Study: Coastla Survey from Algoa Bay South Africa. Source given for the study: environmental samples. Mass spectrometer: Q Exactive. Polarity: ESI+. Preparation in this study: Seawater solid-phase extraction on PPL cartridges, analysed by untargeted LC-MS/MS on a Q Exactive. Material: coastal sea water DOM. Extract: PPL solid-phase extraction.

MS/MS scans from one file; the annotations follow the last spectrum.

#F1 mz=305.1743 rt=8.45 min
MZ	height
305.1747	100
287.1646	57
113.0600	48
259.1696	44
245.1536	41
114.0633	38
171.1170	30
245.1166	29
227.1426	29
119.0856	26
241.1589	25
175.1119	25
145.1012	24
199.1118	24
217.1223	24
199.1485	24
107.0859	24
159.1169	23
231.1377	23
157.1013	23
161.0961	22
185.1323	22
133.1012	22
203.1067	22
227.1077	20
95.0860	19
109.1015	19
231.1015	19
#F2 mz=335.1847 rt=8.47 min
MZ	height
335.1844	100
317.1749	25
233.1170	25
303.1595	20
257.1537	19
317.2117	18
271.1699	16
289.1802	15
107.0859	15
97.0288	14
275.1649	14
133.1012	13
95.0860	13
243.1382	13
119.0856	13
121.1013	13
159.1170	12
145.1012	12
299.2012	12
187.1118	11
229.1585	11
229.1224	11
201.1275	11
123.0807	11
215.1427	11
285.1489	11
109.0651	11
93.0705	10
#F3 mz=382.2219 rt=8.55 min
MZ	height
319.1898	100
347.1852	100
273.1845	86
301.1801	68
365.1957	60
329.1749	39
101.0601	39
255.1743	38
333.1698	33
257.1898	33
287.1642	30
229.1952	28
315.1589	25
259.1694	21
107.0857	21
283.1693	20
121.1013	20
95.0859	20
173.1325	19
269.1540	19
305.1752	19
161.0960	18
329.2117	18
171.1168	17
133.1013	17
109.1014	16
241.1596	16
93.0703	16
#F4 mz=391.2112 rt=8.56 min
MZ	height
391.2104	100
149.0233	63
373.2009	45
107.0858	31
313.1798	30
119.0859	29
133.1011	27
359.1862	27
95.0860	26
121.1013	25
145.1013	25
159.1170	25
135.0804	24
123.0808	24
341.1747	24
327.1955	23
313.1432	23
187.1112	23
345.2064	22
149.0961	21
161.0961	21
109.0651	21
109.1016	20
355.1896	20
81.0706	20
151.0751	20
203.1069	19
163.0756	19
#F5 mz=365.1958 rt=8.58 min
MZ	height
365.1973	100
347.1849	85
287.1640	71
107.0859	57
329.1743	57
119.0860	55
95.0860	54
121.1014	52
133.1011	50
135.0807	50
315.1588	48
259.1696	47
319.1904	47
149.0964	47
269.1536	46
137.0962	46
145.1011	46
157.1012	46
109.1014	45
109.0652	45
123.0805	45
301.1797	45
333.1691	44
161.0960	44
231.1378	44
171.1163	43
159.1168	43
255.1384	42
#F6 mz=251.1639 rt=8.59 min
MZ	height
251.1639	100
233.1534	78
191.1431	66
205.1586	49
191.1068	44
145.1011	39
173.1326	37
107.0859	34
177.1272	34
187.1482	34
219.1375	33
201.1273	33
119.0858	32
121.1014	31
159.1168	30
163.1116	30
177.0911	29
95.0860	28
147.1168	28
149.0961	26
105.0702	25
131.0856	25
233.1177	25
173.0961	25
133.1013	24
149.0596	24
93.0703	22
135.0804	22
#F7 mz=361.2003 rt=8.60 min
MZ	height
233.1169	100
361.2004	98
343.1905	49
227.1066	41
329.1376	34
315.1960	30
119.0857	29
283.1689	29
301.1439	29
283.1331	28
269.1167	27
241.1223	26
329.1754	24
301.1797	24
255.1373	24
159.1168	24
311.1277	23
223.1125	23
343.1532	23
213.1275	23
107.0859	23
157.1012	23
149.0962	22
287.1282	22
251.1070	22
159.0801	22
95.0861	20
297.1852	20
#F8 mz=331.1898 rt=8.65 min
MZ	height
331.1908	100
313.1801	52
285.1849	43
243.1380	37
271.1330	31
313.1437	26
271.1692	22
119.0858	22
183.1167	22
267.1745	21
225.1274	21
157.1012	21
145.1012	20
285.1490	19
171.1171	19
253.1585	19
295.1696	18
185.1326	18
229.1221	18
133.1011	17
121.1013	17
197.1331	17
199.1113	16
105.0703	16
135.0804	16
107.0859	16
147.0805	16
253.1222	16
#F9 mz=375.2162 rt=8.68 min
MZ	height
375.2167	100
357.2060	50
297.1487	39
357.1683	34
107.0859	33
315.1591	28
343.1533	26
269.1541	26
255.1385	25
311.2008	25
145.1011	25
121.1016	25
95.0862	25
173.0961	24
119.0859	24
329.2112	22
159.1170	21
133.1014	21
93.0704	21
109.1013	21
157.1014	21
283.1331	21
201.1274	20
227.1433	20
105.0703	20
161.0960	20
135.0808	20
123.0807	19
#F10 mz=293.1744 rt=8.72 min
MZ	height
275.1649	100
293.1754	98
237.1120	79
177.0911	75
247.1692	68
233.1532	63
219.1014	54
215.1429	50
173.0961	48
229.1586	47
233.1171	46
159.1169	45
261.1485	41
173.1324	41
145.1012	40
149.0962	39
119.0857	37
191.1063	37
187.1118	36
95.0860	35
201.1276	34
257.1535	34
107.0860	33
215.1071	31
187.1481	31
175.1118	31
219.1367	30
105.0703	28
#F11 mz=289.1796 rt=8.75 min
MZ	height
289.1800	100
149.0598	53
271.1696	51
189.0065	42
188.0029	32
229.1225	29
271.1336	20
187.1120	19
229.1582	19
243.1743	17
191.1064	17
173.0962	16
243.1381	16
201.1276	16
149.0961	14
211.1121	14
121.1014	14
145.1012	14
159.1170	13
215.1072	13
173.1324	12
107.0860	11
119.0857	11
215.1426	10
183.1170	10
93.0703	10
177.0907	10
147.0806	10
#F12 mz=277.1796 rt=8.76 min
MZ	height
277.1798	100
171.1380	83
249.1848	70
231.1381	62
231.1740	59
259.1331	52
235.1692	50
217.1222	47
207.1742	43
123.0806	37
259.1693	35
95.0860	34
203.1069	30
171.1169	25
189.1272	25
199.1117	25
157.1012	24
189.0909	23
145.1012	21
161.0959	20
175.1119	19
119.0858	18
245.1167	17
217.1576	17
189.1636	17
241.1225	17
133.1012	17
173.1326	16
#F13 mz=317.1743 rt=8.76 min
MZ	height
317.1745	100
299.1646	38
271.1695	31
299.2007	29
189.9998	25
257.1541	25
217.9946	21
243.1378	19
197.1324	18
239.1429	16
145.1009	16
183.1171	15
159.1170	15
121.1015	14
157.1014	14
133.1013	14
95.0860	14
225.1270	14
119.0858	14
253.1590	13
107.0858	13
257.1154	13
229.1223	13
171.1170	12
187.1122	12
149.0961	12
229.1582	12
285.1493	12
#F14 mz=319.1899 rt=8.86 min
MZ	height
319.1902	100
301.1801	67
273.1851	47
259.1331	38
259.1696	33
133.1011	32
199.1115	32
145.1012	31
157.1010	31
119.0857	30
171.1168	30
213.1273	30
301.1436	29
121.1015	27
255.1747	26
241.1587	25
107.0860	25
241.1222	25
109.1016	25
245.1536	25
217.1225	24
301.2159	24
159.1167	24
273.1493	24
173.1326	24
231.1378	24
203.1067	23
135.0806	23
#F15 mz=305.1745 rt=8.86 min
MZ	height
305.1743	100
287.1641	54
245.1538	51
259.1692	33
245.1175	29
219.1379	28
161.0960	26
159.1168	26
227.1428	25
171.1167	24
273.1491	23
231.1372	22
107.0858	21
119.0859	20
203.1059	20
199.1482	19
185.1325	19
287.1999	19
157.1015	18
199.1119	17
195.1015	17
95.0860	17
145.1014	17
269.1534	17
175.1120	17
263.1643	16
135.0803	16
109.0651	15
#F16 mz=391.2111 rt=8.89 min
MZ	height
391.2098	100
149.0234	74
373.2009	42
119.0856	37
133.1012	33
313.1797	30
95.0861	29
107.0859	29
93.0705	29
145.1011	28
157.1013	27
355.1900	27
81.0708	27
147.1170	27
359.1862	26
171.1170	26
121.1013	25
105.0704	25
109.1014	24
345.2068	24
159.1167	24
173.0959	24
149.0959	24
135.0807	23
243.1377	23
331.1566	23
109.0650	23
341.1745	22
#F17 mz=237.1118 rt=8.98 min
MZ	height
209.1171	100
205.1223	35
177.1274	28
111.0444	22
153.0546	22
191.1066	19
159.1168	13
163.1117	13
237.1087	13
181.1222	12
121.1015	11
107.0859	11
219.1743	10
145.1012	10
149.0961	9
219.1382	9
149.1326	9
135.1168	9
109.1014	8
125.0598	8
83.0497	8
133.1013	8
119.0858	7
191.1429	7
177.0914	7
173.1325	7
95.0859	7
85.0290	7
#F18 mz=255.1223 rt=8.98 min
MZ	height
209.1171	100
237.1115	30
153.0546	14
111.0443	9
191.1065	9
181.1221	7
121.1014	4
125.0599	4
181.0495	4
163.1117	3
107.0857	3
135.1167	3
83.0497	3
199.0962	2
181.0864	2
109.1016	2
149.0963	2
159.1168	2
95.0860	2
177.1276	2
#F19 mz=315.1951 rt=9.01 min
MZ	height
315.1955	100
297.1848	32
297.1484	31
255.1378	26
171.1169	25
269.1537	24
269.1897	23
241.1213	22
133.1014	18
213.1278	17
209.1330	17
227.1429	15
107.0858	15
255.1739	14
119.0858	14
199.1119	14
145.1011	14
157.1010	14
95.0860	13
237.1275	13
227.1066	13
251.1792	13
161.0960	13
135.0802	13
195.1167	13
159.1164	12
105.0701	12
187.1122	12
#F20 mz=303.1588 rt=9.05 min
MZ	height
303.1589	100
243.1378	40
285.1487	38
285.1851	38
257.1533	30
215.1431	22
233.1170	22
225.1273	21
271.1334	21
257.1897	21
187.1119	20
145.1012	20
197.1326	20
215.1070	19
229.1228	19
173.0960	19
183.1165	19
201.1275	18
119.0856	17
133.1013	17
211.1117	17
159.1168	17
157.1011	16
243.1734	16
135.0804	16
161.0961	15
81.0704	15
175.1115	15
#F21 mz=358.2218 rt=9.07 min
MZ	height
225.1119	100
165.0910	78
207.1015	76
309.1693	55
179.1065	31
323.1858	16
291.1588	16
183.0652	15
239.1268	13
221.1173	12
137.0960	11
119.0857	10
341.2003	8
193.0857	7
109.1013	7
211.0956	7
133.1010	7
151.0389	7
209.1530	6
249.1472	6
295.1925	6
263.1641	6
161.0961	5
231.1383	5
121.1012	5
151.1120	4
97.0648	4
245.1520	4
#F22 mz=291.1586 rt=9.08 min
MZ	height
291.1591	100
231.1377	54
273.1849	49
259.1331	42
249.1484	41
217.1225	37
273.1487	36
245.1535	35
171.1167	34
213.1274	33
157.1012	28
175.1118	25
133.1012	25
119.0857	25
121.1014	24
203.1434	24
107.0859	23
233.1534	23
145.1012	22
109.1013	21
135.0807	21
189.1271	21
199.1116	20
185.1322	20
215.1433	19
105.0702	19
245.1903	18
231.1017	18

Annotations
F1 (305.1743): Composition C18H25O4+; not identified further.
Peak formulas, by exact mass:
  95.0860 = C7H11+
  107.0859 = C8H11+ loss of C10H14O4
  109.1015 = C8H13+ loss of C10H12O4
  113.0600 = C6H9O2+ loss of C12H16O2
  119.0856 = C9H11+ loss of C9H14O4
  157.1013 = C12H13+ loss of C6H12O4
  171.1170 = C13H15+ loss of C5H10O4
  175.1119 = C12H15O+ loss of C6H10O3
  185.1323 = C14H17+ loss of C4H8O4
  199.1118 = C14H15O+ loss of C4H10O3
  199.1485 = C15H19+ loss of C3H6O4
  203.1067 = C13H15O2+ loss of C5H10O2
  217.1223 = C14H17O2+ loss of C4H8O2
  227.1077 = C15H15O2+ loss of C3H10O2
  227.1426 = C16H19O+ loss of C2H6O3
  231.1015 = C14H15O3+ loss of C4H10O
  231.1377 = C15H19O2+ loss of C3H6O2
  241.1589 = C17H21O+ loss of CH2O2 + H2O
  245.1166 = C15H17O3+ loss of C3H8O
  245.1536 = C16H21O2+ loss of C2H4O2
  259.1696 = C17H23O2+ loss of CH2O2
  287.1646 = C18H23O3+ loss of H2O
  305.1747 = C18H25O4+ precursor
F2 (335.1847): Composition C19H27O5+; not identified further.
Peak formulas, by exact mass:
  93.0705 = C7H9+
  95.0860 = C7H11+
  97.0288 = C5H5O2+
  107.0859 = C8H11+
  109.0651 = C7H9O+
  119.0856 = C9H11+
  187.1118 = C13H15O+ loss of C6H12O4
  201.1275 = C14H17O+ loss of C5H10O4
  215.1427 = C15H19O+ loss of C4H8O4
  229.1224 = C15H17O2+ loss of C4H10O3
  229.1585 = C16H21O+ loss of C3H6O4
  233.1170 = C14H17O3+ loss of C5H10O2
  243.1382 = C16H19O2+ loss of C3H8O3
  257.1537 = C17H21O2+ loss of C2H6O3
  271.1699 = C18H23O2+ loss of CH2O2 + H2O
  275.1649 = C17H23O3+ loss of C2H4O2
  285.1489 = C18H21O3+ loss of CH6O2
  289.1802 = C18H25O3+ loss of CH2O2
  303.1595 = C18H23O4+ loss of CH4O
  317.1749 = C19H25O4+ loss of H2O
  335.1844 = C19H27O5+ precursor
F3 (382.2219): C20H32NO6+; most likely C20H28O6 as [M+NH4]+. No structure assigned.
Peak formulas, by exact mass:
  93.0703 = C7H9+
  95.0859 = C7H11+
  101.0601 = C5H9O2+
  107.0857 = C8H11+
  109.1014 = C8H13+
  171.1168 = C13H15+
  173.1325 = C13H17+
  229.1952 = C17H25+ loss of C3H7NO6
  241.1596 = C17H21O+ loss of C3H11NO5
  255.1743 = C18H23O+ loss of C2H9NO5
  257.1898 = C18H25O+ loss of C2H7NO5
  259.1694 = C17H23O2+ loss of C3H9NO4
  269.1540 = C18H21O2+ loss of C2H11NO4
  273.1845 = C18H25O2+ loss of C2H7NO4
  283.1693 = C19H23O2+ loss of CH9NO4
  287.1642 = C18H23O3+ loss of C2H9NO3
  301.1801 = C19H25O3+ loss of CH7NO3
  305.1752 = C18H25O4+ loss of C2H7NO2
  315.1589 = C19H23O4+ loss of CH9NO2
  319.1898 = C19H27O4+ loss of CH5NO2
  329.1749 = C20H25O4+ loss of 2 H2O + NH3
  333.1698 = C19H25O5+ loss of CH7NO
  347.1852 = C20H27O5+ loss of H2O + NH3
  365.1957 = C20H29O6+ loss of NH3
F4 (391.2112): Composition C22H31O6+; not identified further.
Peak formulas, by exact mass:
  81.0706 = C6H9+
  95.0860 = C7H11+
  107.0858 = C8H11+
  109.0651 = C7H9O+
  109.1016 = C8H13+
  119.0859 = C9H11+
  149.0233 = C8H5O3+
  151.0751 = C9H11O2+
  163.0756 = C10H11O2+
  187.1112 = C13H15O+
  203.1069 = C13H15O2+ loss of C9H16O4
  313.1432 = C19H21O4+ loss of C3H10O2
  313.1798 = C20H25O3+ loss of C2H6O3
  327.1955 = C21H27O3+ loss of CH2O2 + H2O
  341.1747 = C21H25O4+ loss of CH6O2
  345.2064 = C21H29O4+ loss of CH2O2
  355.1896 = C22H27O4+ loss of 2 H2O
  359.1862 = C21H27O5+ loss of CH4O
  373.2009 = C22H29O5+ loss of H2O
  391.2104 = C22H31O6+ precursor
F5 (365.1958): Composition C20H29O6+; not identified further.
Peak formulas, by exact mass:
  95.0860 = C7H11+
  107.0859 = C8H11+
  109.0652 = C7H9O+
  109.1014 = C8H13+
  119.0860 = C9H11+
  137.0962 = C9H13O+
  157.1012 = C12H13+
  171.1163 = C13H15+ loss of C7H14O6
  231.1378 = C15H19O2+ loss of C5H10O4
  255.1384 = C17H19O2+ loss of C3H10O4
  259.1696 = C17H23O2+ loss of C3H6O4
  269.1536 = C18H21O2+ loss of C2H8O4
  287.1640 = C18H23O3+ loss of C2H6O3
  301.1797 = C19H25O3+ loss of CH2O2 + H2O
  315.1588 = C19H23O4+ loss of CH6O2
  319.1904 = C19H27O4+ loss of CH2O2
  329.1743 = C20H25O4+ loss of 2 H2O
  333.1691 = C19H25O5+ loss of CH4O
  347.1849 = C20H27O5+ loss of H2O
  365.1973 = C20H29O6+ precursor
F6 (251.1639): C15H23O3+; most likely C15H22O3 as [M+H]+. No structure assigned.
Peak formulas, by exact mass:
  93.0703 = C7H9+ loss of C8H14O3
  95.0860 = C7H11+ loss of C8H12O3
  105.0702 = C8H9+ loss of C7H14O3
  107.0859 = C8H11+ loss of C7H12O3
  119.0858 = C9H11+ loss of C6H12O3
  131.0856 = C10H11+ loss of C5H12O3
  147.1168 = C11H15+ loss of C4H8O3
  149.0596 = C9H9O2+ loss of C6H14O
  163.1116 = C11H15O+ loss of C4H8O2
  173.1326 = C13H17+ loss of C2H6O3
  177.0911 = C11H13O2+ loss of C4H10O
  177.1272 = C12H17O+ loss of C3H6O2
  187.1482 = C14H19+ loss of CH2O2 + H2O
  191.1068 = C12H15O2+ loss of C3H8O
  191.1431 = C13H19O+ loss of C2H4O2
  201.1273 = C14H17O+ loss of CH6O2
  205.1586 = C14H21O+ loss of CH2O2
  219.1375 = C14H19O2+ loss of CH4O
  233.1534 = C15H21O2+ loss of H2O
  251.1639 = C15H23O3+ precursor
F7 (361.2003): Composition C21H29O5+; not identified further.
Peak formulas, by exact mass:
  95.0861 = C7H11+
  107.0859 = C8H11+
  119.0857 = C9H11+
  157.1012 = C12H13+
  159.0801 = C11H11O+
  213.1275 = C15H17O+ loss of C6H12O4
  227.1066 = C15H15O2+ loss of C6H14O3
  233.1169 = C14H17O3+ loss of C7H12O2
  241.1223 = C16H17O2+ loss of C5H12O3
  255.1373 = C17H19O2+ loss of C4H10O3
  283.1331 = C18H19O3+ loss of C3H10O2
  283.1689 = C19H23O2+ loss of C2H6O3
  287.1282 = C17H19O4+ loss of C4H10O
  297.1852 = C20H25O2+ loss of CH2O2 + H2O
  301.1439 = C18H21O4+ loss of C3H8O
  301.1797 = C19H25O3+ loss of C2H4O2
  315.1960 = C20H27O3+ loss of CH2O2
  329.1754 = C20H25O4+ loss of CH4O
  343.1905 = C21H27O4+ loss of H2O
  361.2004 = C21H29O5+ precursor
F8 (331.1898): Composition C20H27O4+; not identified further.
Peak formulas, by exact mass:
  105.0703 = C8H9+
  107.0859 = C8H11+
  119.0858 = C9H11+
  147.0805 = C10H11O+ loss of C10H16O3
  157.1012 = C12H13+ loss of C8H14O4
  171.1171 = C13H15+ loss of C7H12O4
  183.1167 = C14H15+ loss of C6H12O4
  185.1326 = C14H17+ loss of C6H10O4
  197.1331 = C15H17+ loss of C5H10O4
  199.1113 = C14H15O+ loss of C6H12O3
  225.1274 = C16H17O+ loss of C4H10O3
  229.1221 = C15H17O2+ loss of C5H10O2
  243.1380 = C16H19O2+ loss of C4H8O2
  253.1222 = C17H17O2+ loss of C3H10O2
  253.1585 = C18H21O+ loss of C2H6O3
  267.1745 = C19H23O+ loss of CH2O2 + H2O
  271.1330 = C17H19O3+ loss of C3H8O
  271.1692 = C18H23O2+ loss of C2H4O2
  285.1490 = C18H21O3+ loss of C2H6O
  285.1849 = C19H25O2+ loss of CH2O2
  295.1696 = C20H23O2+ loss of 2 H2O
  313.1801 = C20H25O3+ loss of H2O
  331.1908 = C20H27O4+ precursor
F9 (375.2162): Composition C22H31O5+; not identified further.
Peak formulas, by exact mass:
  93.0704 = C7H9+
  95.0862 = C7H11+
  105.0703 = C8H9+
  107.0859 = C8H11+
  109.1013 = C8H13+
  119.0859 = C9H11+
  157.1014 = C12H13+
  201.1274 = C14H17O+ loss of C8H14O4
  227.1433 = C16H19O+ loss of C6H12O4
  255.1385 = C17H19O2+ loss of C5H12O3
  269.1541 = C18H21O2+ loss of C4H10O3
  297.1487 = C19H21O3+ loss of C3H10O2
  311.2008 = C21H27O2+ loss of CH2O2 + H2O
  315.1591 = C19H23O4+ loss of C3H8O
  329.2112 = C21H29O3+ loss of CH2O2
  357.2060 = C22H29O4+ loss of H2O
  375.2167 = C22H31O5+ precursor
F10 (293.1744): Level 3: related to the [M+H]+ ion of parthenolide, C=C1C(=O)OC2C1CCC(C)=CCCC1(C)OC21, with +C2H4O (+44.0262 Da). (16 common, 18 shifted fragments) That gives C17H24O4 ([M+H]+). The link is tentative.
Peak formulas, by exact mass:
  95.0860 = C7H11+ loss of C10H14O4
  105.0703 = C8H9+ loss of C9H16O4
  107.0860 = C8H11+ loss of C9H14O4
  119.0857 = C9H11+ loss of C8H14O4
  175.1118 = C12H15O+ loss of C5H10O3
  177.0911 = C11H13O2+ loss of C6H12O2
  187.1118 = C13H15O+ loss of C4H10O3
  187.1481 = C14H19+ loss of C3H6O4
  191.1063 = C12H15O2+ loss of C5H10O2
  201.1276 = C14H17O+ loss of C3H8O3
  215.1071 = C14H15O2+ loss of C3H10O2
  215.1429 = C15H19O+ loss of C2H6O3
  219.1014 = C13H15O3+ loss of C4H10O
  229.1586 = C16H21O+ loss of CH2O2 + H2O
  233.1171 = C14H17O3+ loss of C3H8O
  233.1532 = C15H21O2+ loss of C2H4O2
  247.1692 = C16H23O2+ loss of CH2O2
  257.1535 = C17H21O2+ loss of 2 H2O
  275.1649 = C17H23O3+ loss of H2O
  293.1754 = C17H25O4+ precursor
F11 (289.1796): Composition C18H25O3+; not identified further.
Peak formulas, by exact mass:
  93.0703 = C7H9+ loss of C11H16O3
  107.0860 = C8H11+ loss of C10H14O3
  119.0857 = C9H11+ loss of C9H14O3
  147.0806 = C10H11O+ loss of C8H14O2
  149.0598 = C9H9O2+ loss of C9H16O
  173.1324 = C13H17+ loss of C5H8O3
  177.0907 = C11H13O2+ loss of C7H12O
  183.1170 = C14H15+ loss of C4H10O3
  187.1120 = C13H15O+ loss of C5H10O2
  191.1064 = C12H15O2+ loss of C6H10O
  201.1276 = C14H17O+ loss of C4H8O2
  211.1121 = C15H15O+ loss of C3H10O2
  215.1072 = C14H15O2+ loss of C4H10O
  215.1426 = C15H19O+ loss of C3H6O2
  229.1225 = C15H17O2+ loss of C3H8O
  229.1582 = C16H21O+ loss of C2H4O2
  243.1381 = C16H19O2+ loss of C2H6O
  243.1743 = C17H23O+ loss of CH2O2
  271.1696 = C18H23O2+ loss of H2O
  289.1800 = C18H25O3+ precursor
F12 (277.1796): Composition C17H25O3+; not identified further.
Peak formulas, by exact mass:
  95.0860 = C7H11+ loss of C10H14O3
  119.0858 = C9H11+ loss of C8H14O3
  157.1012 = C12H13+ loss of C5H12O3
  171.1169 = C13H15+ loss of C4H10O3
  171.1380 = C10H19O2+ loss of C7H6O
  173.1326 = C13H17+ loss of C4H8O3
  175.1119 = C12H15O+ loss of C5H10O2
  189.0909 = C12H13O2+ loss of C5H12O
  189.1272 = C13H17O+ loss of C4H8O2
  189.1636 = C14H21+ loss of C3H4O3
  199.1117 = C14H15O+ loss of C3H10O2
  203.1069 = C13H15O2+ loss of C4H10O
  207.1742 = C14H23O+ loss of C3H2O2
  217.1222 = C14H17O2+ loss of C3H8O
  231.1381 = C15H19O2+ loss of C2H6O
  231.1740 = C16H23O+ loss of CH2O2
  235.1692 = C15H23O2+ loss of C2H2O
  249.1848 = C16H25O2+ loss of CO
  259.1693 = C17H23O2+ loss of H2O
  277.1798 = C17H25O3+ precursor
F13 (317.1743): Composition C19H25O4+; not identified further.
Peak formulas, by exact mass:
  95.0860 = C7H11+
  107.0858 = C8H11+
  119.0858 = C9H11+ loss of C10H14O4
  157.1014 = C12H13+ loss of C7H12O4
  171.1170 = C13H15+ loss of C6H10O4
  183.1171 = C14H15+ loss of C5H10O4
  187.1122 = C13H15O+ loss of C6H10O3
  197.1324 = C15H17+ loss of C4H8O4
  225.1270 = C16H17O+ loss of C3H8O3
  229.1223 = C15H17O2+ loss of C4H8O2
  229.1582 = C16H21O+ loss of C3H4O3
  239.1429 = C17H19O+ loss of C2H6O3
  243.1378 = C16H19O2+ loss of C3H6O2
  253.1590 = C18H21O+ loss of CH2O2 + H2O
  257.1541 = C17H21O2+ loss of C2H4O2
  271.1695 = C18H23O2+ loss of CH2O2
  285.1493 = C18H21O3+ loss of CH4O
  299.1646 = C19H23O3+ loss of H2O
  317.1745 = C19H25O4+ precursor
F14 (319.1899): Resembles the [M+H]+ spectrum of parthenolide (C=C1C(=O)OC2C1CCC(C)=CCCC1(C)OC21, m/z 249.1485); the precursor differs by +C4H6O. (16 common, 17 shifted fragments) That gives C19H26O4 ([M+H]+). The formula is firmer than the structure.
Peak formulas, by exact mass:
  107.0860 = C8H11+
  109.1016 = C8H13+
  119.0857 = C9H11+
  157.1010 = C12H13+ loss of C7H14O4
  171.1168 = C13H15+ loss of C6H12O4
  199.1115 = C14H15O+ loss of C5H12O3
  203.1067 = C13H15O2+ loss of C6H12O2
  213.1273 = C15H17O+ loss of C4H10O3
  217.1225 = C14H17O2+ loss of C5H10O2
  231.1378 = C15H19O2+ loss of C4H8O2
  241.1222 = C16H17O2+ loss of C3H10O2
  241.1587 = C17H21O+ loss of C2H6O3
  245.1536 = C16H21O2+ loss of C3H6O2
  255.1747 = C18H23O+ loss of CH2O2 + H2O
  259.1331 = C16H19O3+ loss of C3H8O
  259.1696 = C17H23O2+ loss of C2H4O2
  273.1493 = C17H21O3+ loss of C2H6O
  273.1851 = C18H25O2+ loss of CH2O2
  301.1801 = C19H25O3+ loss of H2O
  319.1902 = C19H27O4+ precursor
F15 (305.1745): Composition C18H25O4+; not identified further.
Peak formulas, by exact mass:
  95.0860 = C7H11+
  107.0858 = C8H11+ loss of C10H14O4
  109.0651 = C7H9O+ loss of C11H16O3
  119.0859 = C9H11+ loss of C9H14O4
  157.1015 = C12H13+ loss of C6H12O4
  171.1167 = C13H15+ loss of C5H10O4
  175.1120 = C12H15O+ loss of C6H10O3
  185.1325 = C14H17+ loss of C4H8O4
  195.1015 = C11H15O3+ loss of C7H10O
  199.1119 = C14H15O+ loss of C4H10O3
  199.1482 = C15H19+ loss of C3H6O4
  203.1059 = C13H15O2+ loss of C5H10O2
  219.1379 = C14H19O2+ loss of C4H6O2
  227.1428 = C16H19O+ loss of C2H6O3
  231.1372 = C15H19O2+ loss of C3H6O2
  245.1175 = C15H17O3+ loss of C3H8O
  245.1538 = C16H21O2+ loss of C2H4O2
  259.1692 = C17H23O2+ loss of CH2O2
  263.1643 = C16H23O3+ loss of C2H2O
  269.1534 = C18H21O2+ loss of 2 H2O
  273.1491 = C17H21O3+ loss of CH4O
  287.1641 = C18H23O3+ loss of H2O
  305.1743 = C18H25O4+ precursor
F16 (391.2111): Composition C22H31O6+; not identified further.
Peak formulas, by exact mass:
  81.0708 = C6H9+
  93.0705 = C7H9+
  95.0861 = C7H11+
  105.0704 = C8H9+
  107.0859 = C8H11+
  109.0650 = C7H9O+
  109.1014 = C8H13+
  119.0856 = C9H11+
  147.1170 = C11H15+
  149.0234 = C8H5O3+
  157.1013 = C12H13+
  171.1170 = C13H15+
  243.1377 = C16H19O2+ loss of C6H12O4
  313.1797 = C20H25O3+ loss of C2H6O3
  341.1745 = C21H25O4+ loss of CH6O2
  345.2068 = C21H29O4+ loss of CH2O2
  355.1900 = C22H27O4+ loss of 2 H2O
  359.1862 = C21H27O5+ loss of CH4O
  373.2009 = C22H29O5+ loss of H2O
  391.2098 = C22H31O6+ precursor
F17 (237.1118): Composition C13H17O4+; not identified further.
Peak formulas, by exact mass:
  83.0497 = C5H7O+ loss of C8H10O3
  85.0290 = C4H5O2+ loss of C9H12O2
  95.0859 = C7H11+ loss of C6H6O4
  107.0859 = C8H11+ loss of C5H6O4
  109.1014 = C8H13+ loss of C5H4O4
  111.0444 = C6H7O2+ loss of C7H10O2
  119.0858 = C9H11+ loss of C4H6O4
  125.0598 = C7H9O2+ loss of C6H8O2
  135.1168 = C10H15+ loss of C3H2O4
  149.1326 = C11H17+ loss of C2O4
  153.0546 = C8H9O3+ loss of C5H8O
  163.1117 = C11H15O+ loss of C2H2O3
  177.0914 = C11H13O2+ loss of C2H4O2
  181.1222 = C11H17O2+ loss of C2O2
  191.1066 = C12H15O2+ loss of CH2O2
  209.1171 = C12H17O3+ loss of CO
F18 (255.1223): Composition C13H19O5+; not identified further.
Peak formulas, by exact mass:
  111.0443 = C6H7O2+ loss of C7H12O3
  153.0546 = C8H9O3+ loss of C5H10O2
  181.1221 = C11H17O2+ loss of C2H2O3
  191.1065 = C12H15O2+ loss of CH2O2 + H2O
  209.1171 = C12H17O3+ loss of CH2O2
  237.1115 = C13H17O4+ loss of H2O
F19 (315.1951): Composition C20H27O3+; not identified further.
Peak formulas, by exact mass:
  95.0860 = C7H11+
  105.0701 = C8H9+
  107.0858 = C8H11+
  119.0858 = C9H11+ loss of C11H16O3
  157.1010 = C12H13+ loss of C8H14O3
  171.1169 = C13H15+ loss of C7H12O3
  187.1122 = C13H15O+ loss of C7H12O2
  195.1167 = C15H15+ loss of C5H12O3
  199.1119 = C14H15O+ loss of C6H12O2
  209.1330 = C16H17+ loss of C4H10O3
  213.1278 = C15H17O+ loss of C5H10O2
  227.1066 = C15H15O2+ loss of C5H12O
  227.1429 = C16H19O+ loss of C4H8O2
  237.1275 = C17H17O+ loss of C3H10O2
  251.1792 = C19H23+ loss of CH2O2 + H2O
  255.1378 = C17H19O2+ loss of C3H8O
  255.1739 = C18H23O+ loss of C2H4O2
  269.1537 = C18H21O2+ loss of C2H6O
  269.1897 = C19H25O+ loss of CH2O2
  297.1848 = C20H25O2+ loss of H2O
  315.1955 = C20H27O3+ precursor
F20 (303.1588): Composition C18H23O4+; not identified further.
Peak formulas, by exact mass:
  81.0704 = C6H9+
  119.0856 = C9H11+ loss of C9H12O4
  157.1011 = C12H13+ loss of C6H10O4
  175.1115 = C12H15O+ loss of C6H8O3
  183.1165 = C14H15+ loss of C4H8O4
  187.1119 = C13H15O+ loss of C5H8O3
  197.1326 = C15H17+ loss of C3H6O4
  201.1275 = C14H17O+ loss of C4H6O3
  211.1117 = C15H15O+ loss of C3H8O3
  215.1070 = C14H15O2+ loss of C4H8O2
  215.1431 = C15H19O+ loss of C3H4O3
  225.1273 = C16H17O+ loss of C2H6O3
  229.1228 = C15H17O2+ loss of C3H6O2
  233.1170 = C14H17O3+ loss of C4H6O
  243.1378 = C16H19O2+ loss of C2H4O2
  257.1533 = C17H21O2+ loss of CH2O2
  271.1334 = C17H19O3+ loss of CH4O
  285.1487 = C18H21O3+ loss of H2O
  303.1589 = C18H23O4+ precursor
F21 (358.2218): C18H32NO6+; most likely C18H28O6 as [M+NH4]+. No structure assigned.
Peak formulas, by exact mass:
  97.0648 = C6H9O+
  109.1013 = C8H13+
  119.0857 = C9H11+
  137.0960 = C9H13O+
  151.0389 = C8H7O3+
  151.1120 = C10H15O+
  165.0910 = C10H13O2+ loss of C8H19NO4
  179.1065 = C11H15O2+ loss of C7H17NO4
  183.0652 = C9H11O4+ loss of C9H21NO2
  193.0857 = C11H13O3+ loss of C7H19NO3
  209.1530 = C13H21O2+ loss of C5H11NO4
  225.1119 = C12H17O4+ loss of C6H15NO2
  231.1383 = C15H19O2+ loss of C3H13NO4
  263.1641 = C16H23O3+ loss of C2H9NO3
  291.1588 = C17H23O4+ loss of CH9NO2
  309.1693 = C17H25O5+ loss of CH7NO
  323.1858 = C18H27O5+ loss of H2O + NH3
F22 (291.1586): Composition C17H23O4+; not identified further.
Peak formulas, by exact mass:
  105.0702 = C8H9+ loss of C9H14O4
  107.0859 = C8H11+ loss of C9H12O4
  109.1013 = C8H13+ loss of C9H10O4
  119.0857 = C9H11+ loss of C8H12O4
  157.1012 = C12H13+ loss of C5H10O4
  171.1167 = C13H15+ loss of C4H8O4
  175.1118 = C12H15O+ loss of C5H8O3
  185.1322 = C14H17+ loss of C3H6O4
  189.1271 = C13H17O+ loss of C4H6O3
  199.1116 = C14H15O+ loss of C3H8O3
  203.1434 = C14H19O+ loss of C3H4O3
  213.1274 = C15H17O+ loss of C2H6O3
  215.1433 = C15H19O+ loss of C2H4O3
  217.1225 = C14H17O2+ loss of C3H6O2
  231.1017 = C14H15O3+ loss of C3H8O
  231.1377 = C15H19O2+ loss of C2H4O2
  233.1534 = C15H21O2+ loss of C2H2O2
  245.1535 = C16H21O2+ loss of CH2O2
  249.1484 = C15H21O3+ loss of C2H2O
  259.1331 = C16H19O3+ loss of CH4O
  273.1487 = C17H21O3+ loss of H2O
  291.1591 = C17H23O4+ precursor
